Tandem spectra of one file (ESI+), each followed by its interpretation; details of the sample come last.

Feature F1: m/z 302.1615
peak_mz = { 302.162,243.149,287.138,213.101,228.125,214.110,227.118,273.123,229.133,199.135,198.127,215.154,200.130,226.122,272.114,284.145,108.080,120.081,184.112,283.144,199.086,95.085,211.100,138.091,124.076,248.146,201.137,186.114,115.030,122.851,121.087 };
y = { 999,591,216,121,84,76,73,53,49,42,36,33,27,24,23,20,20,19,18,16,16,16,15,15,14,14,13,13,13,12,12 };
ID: Unknown. Retention time: 5.6 min.

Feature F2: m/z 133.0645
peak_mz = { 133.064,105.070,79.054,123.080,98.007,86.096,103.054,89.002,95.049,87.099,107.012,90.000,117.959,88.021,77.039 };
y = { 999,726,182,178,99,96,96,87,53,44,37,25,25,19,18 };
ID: Level 2: 3,4-Dimethylbenzoic acid | C9H10O2 | [M+H-H2O]+ | Cc1ccc(C(=O)O)cc1C. Class: Benzene and substituted derivatives. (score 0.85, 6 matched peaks). Retention time: 7.2 min.
Annotated peaks: 133.064 = C9H9O+ precursor; 105.070 = C8H9+; 103.054 = C8H7+; 95.049 = C6H7O+; 79.054 = C6H7+; 77.039 = C6H5+ phenyl

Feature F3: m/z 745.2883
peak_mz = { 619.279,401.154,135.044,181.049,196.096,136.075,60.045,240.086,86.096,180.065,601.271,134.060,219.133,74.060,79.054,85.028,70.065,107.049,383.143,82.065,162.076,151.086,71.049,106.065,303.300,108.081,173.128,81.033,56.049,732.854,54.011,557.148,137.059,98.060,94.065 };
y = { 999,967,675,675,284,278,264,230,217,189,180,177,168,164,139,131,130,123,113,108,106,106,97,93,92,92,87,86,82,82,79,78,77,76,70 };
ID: Level 4: C29H49N2O20+. Retention time: 3.3 min.
Annotated peaks: 619.279 = C25H47O17+; 557.148 = C19H29N2O17+; 303.300 = C17H39N2O2+; 240.086 = C11H14NO5+; 219.133 = C9H19N2O4+; 196.096 = C10H14NO3+; 181.049 = C9H9O4+; 180.065 = C9H10NO3+; 173.128 = C8H17N2O2+; 162.076 = C6H12NO4+; 151.086 = C8H11N2O+; 137.059 = C8H9O2+; 136.075 = C8H10NO+; 135.044 = C8H7O2+; 134.060 = C8H8NO+; 108.081 = C7H10N+; 107.049 = C7H7O+; 106.065 = C7H8N+; 98.060 = C5H8NO+; 94.065 = C6H8N+; 86.096 = C5H12N+; 85.028 = C4H5O2+; 82.065 = C5H8N+; 81.033 = C5H5O+; 79.054 = C6H7+; 74.060 = C3H8NO+; 71.049 = C4H7O+; 70.065 = C4H8N+; 60.045 = C2H6NO+; 56.049 = C3H6N+

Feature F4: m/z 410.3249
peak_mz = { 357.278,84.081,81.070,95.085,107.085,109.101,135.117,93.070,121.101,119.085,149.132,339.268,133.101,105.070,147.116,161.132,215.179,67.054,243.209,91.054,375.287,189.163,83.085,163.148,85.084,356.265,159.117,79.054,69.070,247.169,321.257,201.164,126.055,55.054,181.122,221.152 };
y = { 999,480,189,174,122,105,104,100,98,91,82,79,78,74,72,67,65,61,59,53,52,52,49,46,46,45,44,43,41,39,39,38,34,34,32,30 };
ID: Ion formula C24H44NO4+; adduct and structure open. Likely class: Steroids and steroid derivatives. Retention time: 6.9 min.
Annotated peaks: 357.278 = C24H37O2+; 339.268 = C24H35O+; 215.179 = C16H23+; 189.163 = C14H21+; 163.148 = C12H19+; 161.132 = C12H17+; 159.117 = C12H15+; 149.132 = C11H17+; 147.116 = C11H15+; 135.117 = C10H15+; 133.101 = C10H13+; 121.101 = C9H13+; 119.085 = C9H11+; 109.101 = C8H13+; 107.085 = C8H11+; 105.070 = C8H9+; 95.085 = C7H11+; 93.070 = C7H9+; 91.054 = C7H7+; 83.085 = C6H11+; 81.070 = C6H9+; 79.054 = C6H7+; 69.070 = C5H9+; 67.054 = C5H7+

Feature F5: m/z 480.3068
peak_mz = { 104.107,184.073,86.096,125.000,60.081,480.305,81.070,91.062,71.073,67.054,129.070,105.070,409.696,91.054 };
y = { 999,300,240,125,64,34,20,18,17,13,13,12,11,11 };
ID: Likely formula C23H46NO7P ([M+H]+, ion C23H47NO7P+). Likely class: Glycerophospholipids. Retention time: 5.3 min.
Annotated peaks: 480.305 = C23H47NO7P+ precursor; 184.073 = C5H15NO4P+; 125.000 = C2H6O4P+; 104.107 = C5H14NO+; 86.096 = C5H12N+; 60.081 = C3H10N+

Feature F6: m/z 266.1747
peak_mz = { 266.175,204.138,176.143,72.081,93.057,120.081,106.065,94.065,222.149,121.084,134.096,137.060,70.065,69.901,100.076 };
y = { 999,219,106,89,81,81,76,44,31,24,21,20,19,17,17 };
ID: Tentative composition C15H24NO3+. Retention time: 3.6 min.
Annotated peaks: 266.175 = C15H24NO3+ precursor; 222.149 = C13H20NO2+; 204.138 = C13H18NO+; 176.143 = C12H18N+; 137.060 = C8H9O2+; 134.096 = C9H12N+; 120.081 = C8H10N+; 106.065 = C7H8N+; 100.076 = C5H10NO+; 94.065 = C6H8N+; 93.057 = C6H7N+•; 72.081 = C4H10N+; 70.065 = C4H8N+

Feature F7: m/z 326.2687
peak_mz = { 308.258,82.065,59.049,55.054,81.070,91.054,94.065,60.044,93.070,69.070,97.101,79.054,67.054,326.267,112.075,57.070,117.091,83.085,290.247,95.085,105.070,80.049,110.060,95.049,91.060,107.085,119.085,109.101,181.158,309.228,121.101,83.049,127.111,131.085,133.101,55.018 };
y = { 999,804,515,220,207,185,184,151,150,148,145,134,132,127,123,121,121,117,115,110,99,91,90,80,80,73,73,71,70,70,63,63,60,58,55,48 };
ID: Ion formula C19H36NO3+; adduct and structure open. Retention time: 5.0 min.
Annotated peaks: 326.267 = C19H36NO3+ precursor; 308.258 = C19H34NO2+; 290.247 = C19H32NO+; 181.158 = C12H21O+; 133.101 = C10H13+; 131.085 = C10H11+; 127.111 = C8H15O+; 121.101 = C9H13+; 119.085 = C9H11+; 117.091 = C6H13O2+; 112.075 = C6H10NO+; 110.060 = C6H8NO+; 109.101 = C8H13+; 107.085 = C8H11+; 105.070 = C8H9+; 97.101 = C7H13+; 95.085 = C7H11+; 95.049 = C6H7O+; 94.065 = C6H8N+; 93.070 = C7H9+; 91.054 = C7H7+; 83.085 = C6H11+; 83.049 = C5H7O+; 82.065 = C5H8N+; 81.070 = C6H9+; 80.049 = C5H6N+; 79.054 = C6H7+; 69.070 = C5H9+; 67.054 = C5H7+; 60.044 = C2H6NO+; 59.049 = C3H7O+; 57.070 = C4H9+; 55.054 = C4H7+; 55.018 = C3H3O+

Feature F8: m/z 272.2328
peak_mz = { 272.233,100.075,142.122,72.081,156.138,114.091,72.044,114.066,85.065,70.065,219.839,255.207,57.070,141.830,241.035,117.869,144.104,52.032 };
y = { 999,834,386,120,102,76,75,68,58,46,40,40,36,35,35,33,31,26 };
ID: Likely formula C14H29N3O2 ([M+H]+, ion C14H30N3O2+). Retention time: 3.4 min.
Candidates for C14H29N3O2 [M+H]+, with the chance of each: CCCCC(=O)NCCCCNCCCNC(C)=O (in silico), p=0.16; CCCCC(=O)NCCCNCCCCNC(C)=O (in silico), p=0.05; none of these, p=0.79
Annotated peaks: 272.233 = C14H30N3O2+ precursor; 255.207 = C14H27N2O2+; 156.138 = C9H18NO+; 142.122 = C8H16NO+; 114.091 = C6H12NO+; 114.066 = C4H8N3O+; 100.075 = C5H10NO+; 85.065 = C5H9O+; 72.081 = C4H10N+; 72.044 = C3H6NO+; 70.065 = C4H8N+; 57.070 = C4H9+

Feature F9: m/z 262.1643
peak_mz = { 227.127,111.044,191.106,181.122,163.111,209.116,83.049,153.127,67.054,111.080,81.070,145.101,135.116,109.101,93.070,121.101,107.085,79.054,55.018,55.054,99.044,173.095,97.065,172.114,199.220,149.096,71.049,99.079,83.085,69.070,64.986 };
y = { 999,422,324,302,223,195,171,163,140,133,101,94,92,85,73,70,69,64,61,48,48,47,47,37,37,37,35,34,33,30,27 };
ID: Formula C12H20O5, ion [M+NH4]+. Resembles 4-Oxododecanedioic acid (C(CC(=O)O)C(=O)CCCCCCCC(=O)O) but not peak for peak; possibly an isomer. In shorthand, FA 12:2;O3. Belongs to Keto acids and derivatives. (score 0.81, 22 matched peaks). Retention time: 4.7 min.
Annotated peaks: 227.127 = C12H19O4+; 209.116 = C12H17O3+; 191.106 = C12H15O2+; 181.122 = C11H17O2+; 173.095 = C12H13O+; 163.111 = C11H15O+; 153.127 = C10H17O+; 149.096 = C10H13O+; 145.101 = C11H13+; 135.116 = C10H15+; 121.101 = C9H13+; 111.080 = C7H11O+; 111.044 = C6H7O2+; 109.101 = C8H13+; 107.085 = C8H11+; 99.044 = C5H7O2+; 97.065 = C6H9O+; 93.070 = C7H9+; 83.085 = C6H11+; 83.049 = C5H7O+; 79.054 = C6H7+; 71.049 = C4H7O+

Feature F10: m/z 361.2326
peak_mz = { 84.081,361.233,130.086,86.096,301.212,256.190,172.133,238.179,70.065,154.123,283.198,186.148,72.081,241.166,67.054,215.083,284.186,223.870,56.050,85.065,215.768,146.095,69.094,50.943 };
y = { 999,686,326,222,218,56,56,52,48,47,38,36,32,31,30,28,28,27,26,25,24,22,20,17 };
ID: Likely formula C17H32N2O6 ([M+H]+, ion C17H33N2O6+). Likely class: Carboxylic acids and derivatives. Retention time: 3.3 min.
Annotated peaks: 361.233 = C17H33N2O6+ precursor; 301.212 = C15H29N2O4+; 256.190 = C14H26NO3+; 238.179 = C14H24NO2+; 172.133 = C9H18NO2+; 154.123 = C9H16NO+; 130.086 = C6H12NO2+; 86.096 = C5H12N+; 84.081 = C5H10N+; 70.065 = C4H8N+

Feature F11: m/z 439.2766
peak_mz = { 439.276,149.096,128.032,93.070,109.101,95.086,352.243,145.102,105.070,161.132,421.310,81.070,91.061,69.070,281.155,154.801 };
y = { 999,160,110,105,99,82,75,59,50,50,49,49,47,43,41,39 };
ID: Likely formula C21H40N2O6 ([M+Na]+, ion C21H40N2NaO6+). Likely class: Carboxylic acids and derivatives. Another ion of the same compound would help confirm this. Retention time: 7.2 min.
Annotated peaks: 439.276 = C21H40N2NaO6+ precursor; 161.132 = C12H17+; 149.096 = C10H13O+; 145.102 = C11H13+; 128.032 = C3H7NNaO3+; 109.101 = C8H13+; 105.070 = C8H9+; 95.086 = C7H11+; 93.070 = C7H9+; 81.070 = C6H9+; 69.070 = C5H9+

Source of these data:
Sample origin: Mus musculus
Acquired on: Q Exactive
Material: feces
Genotype: heterozygous Baat knockout
Extract: 70% methanol
Dataset: BAAT knockout mouse metabolome
Repository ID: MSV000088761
